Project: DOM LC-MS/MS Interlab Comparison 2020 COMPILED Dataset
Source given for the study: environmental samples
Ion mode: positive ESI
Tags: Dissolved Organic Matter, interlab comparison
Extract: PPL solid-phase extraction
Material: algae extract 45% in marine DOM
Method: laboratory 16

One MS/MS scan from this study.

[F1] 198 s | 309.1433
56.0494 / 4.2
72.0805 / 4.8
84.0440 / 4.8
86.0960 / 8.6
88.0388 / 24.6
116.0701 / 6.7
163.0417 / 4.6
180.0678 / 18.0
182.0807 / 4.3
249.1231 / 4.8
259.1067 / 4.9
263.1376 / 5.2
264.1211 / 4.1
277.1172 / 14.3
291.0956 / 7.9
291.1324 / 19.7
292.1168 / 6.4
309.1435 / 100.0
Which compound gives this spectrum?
Fragments: 291.1324 C15H19N2O4+, 277.1172 C14H17N2O4+, 88.0388 C3H6NO2+. The ion is C15H21N2O5+.
